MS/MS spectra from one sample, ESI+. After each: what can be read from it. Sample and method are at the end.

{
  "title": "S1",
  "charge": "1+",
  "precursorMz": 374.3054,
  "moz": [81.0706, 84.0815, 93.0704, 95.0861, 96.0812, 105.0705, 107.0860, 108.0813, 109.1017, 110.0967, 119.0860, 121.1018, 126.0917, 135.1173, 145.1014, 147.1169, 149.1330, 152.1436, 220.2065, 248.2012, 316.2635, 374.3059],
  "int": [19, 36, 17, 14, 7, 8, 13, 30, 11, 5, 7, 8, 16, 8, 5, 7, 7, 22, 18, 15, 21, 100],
  "label": ["C6H9+", "C5H10N+", "C7H9+", "C7H11+", "C6H10N+", "C8H9+", "C8H11+", "C7H10N+", "C8H13+", "C7H12N+", "C9H11+", "C9H13+", "C7H12NO+", "C10H15+", "C11H13+", "C11H15+", "C11H17+", "C10H18N+", "C15H26N+", "C16H26NO+", "C21H34NO+", "C24H40NO2+ precursor"]
}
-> The ion is C24H40NO2+. Retention 11.7 min.

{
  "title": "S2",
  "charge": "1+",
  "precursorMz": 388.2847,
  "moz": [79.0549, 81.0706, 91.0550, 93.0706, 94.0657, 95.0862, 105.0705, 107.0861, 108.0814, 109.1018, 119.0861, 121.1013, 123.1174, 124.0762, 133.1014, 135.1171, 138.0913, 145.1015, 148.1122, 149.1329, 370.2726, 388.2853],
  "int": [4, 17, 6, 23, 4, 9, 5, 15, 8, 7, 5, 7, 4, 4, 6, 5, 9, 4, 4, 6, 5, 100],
  "label": ["C6H7+", "C6H9+", "C7H7+", "C7H9+", "C6H8N+", "C7H11+", "C8H9+", "C8H11+", "C7H10N+", "C8H13+", "C9H11+", "C9H13+", "C9H15+", "C7H10NO+", "C10H13+", "C10H15+", "C8H12NO+", "C11H13+", "C10H14N+", "C11H17+", "", "C24H38NO3+ precursor"]
}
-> The ion is C24H38NO3+. Retention 11.7 min.

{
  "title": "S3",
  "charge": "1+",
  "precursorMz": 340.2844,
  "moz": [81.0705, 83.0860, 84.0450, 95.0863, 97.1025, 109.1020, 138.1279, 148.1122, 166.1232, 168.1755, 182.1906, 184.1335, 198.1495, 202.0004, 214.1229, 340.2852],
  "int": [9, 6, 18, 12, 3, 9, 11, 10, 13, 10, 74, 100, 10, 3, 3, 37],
  "label": ["C6H9+", "C6H11+", "C4H6NO+", "C7H11+", "", "C8H13+", "C9H16N+", "C10H14N+", "C10H16NO+", "C11H22N+", "C12H24N+", "C10H18NO2+", "C11H20NO2+", "", "", "C20H38NO3+ precursor"]
}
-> The ion is C20H38NO3+. Retention 11.5 min.

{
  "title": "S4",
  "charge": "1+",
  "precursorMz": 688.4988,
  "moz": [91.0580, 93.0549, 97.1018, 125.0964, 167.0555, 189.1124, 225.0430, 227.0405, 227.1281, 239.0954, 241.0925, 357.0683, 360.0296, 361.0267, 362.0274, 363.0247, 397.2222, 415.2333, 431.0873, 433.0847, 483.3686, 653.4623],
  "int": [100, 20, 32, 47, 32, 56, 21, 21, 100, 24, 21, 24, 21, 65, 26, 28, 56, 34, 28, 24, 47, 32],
  "label": ["", "C3H9O3+", "C7H13+", "C8H13O+", "C5H11O6+", "C9H17O4+", "C13H7NO3+•", "C6H11O9+", "C12H19O4+", "C15H13NO2+•", "C8H17O8+", "", "", "", "", "", "", "C21H35O8+", "", "", "C28H51O6+", "C37H65O9+"]
}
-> The ion is C37H70NO10+. Class: Glycerolipids. Retention 11.7 min.

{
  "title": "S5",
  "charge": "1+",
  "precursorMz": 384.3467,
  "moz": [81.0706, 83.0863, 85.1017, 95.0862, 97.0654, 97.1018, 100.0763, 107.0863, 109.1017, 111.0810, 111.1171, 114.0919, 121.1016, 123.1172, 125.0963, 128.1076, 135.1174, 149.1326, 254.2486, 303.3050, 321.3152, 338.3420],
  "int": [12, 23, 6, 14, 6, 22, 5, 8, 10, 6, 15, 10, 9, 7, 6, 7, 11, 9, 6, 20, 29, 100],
  "label": ["C6H9+", "C6H11+", "C6H13+", "C7H11+", "C6H9O+", "C7H13+", "C5H10NO+", "C8H11+", "C8H13+", "C7H11O+", "C8H15+", "C6H12NO+", "C9H13+", "C9H15+", "C8H13O+", "C7H14NO+", "C10H15+", "C11H17+", "C16H32NO+", "C22H39+", "C22H41O+", "C22H44NO+"]
}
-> Ion C23H46NO3+, likely [M+H]+ of C23H45NO3; structure open. Retention 11.5 min.
Structure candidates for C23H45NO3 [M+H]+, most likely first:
- 0.14 23-amino-23-oxotricosanoic acid, NC(=O)CCCCCCCCCCCCCCCCCCCCCC(=O)O
- 0.86 not listed

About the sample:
Source given for the study: environmental samples
Acquired on: Q Exactive
Run details: material: seawater dissolved organic matter; method: acidic mobile phase; setting: surface seawater, pier
Data set: 2D-DOM I
Tags: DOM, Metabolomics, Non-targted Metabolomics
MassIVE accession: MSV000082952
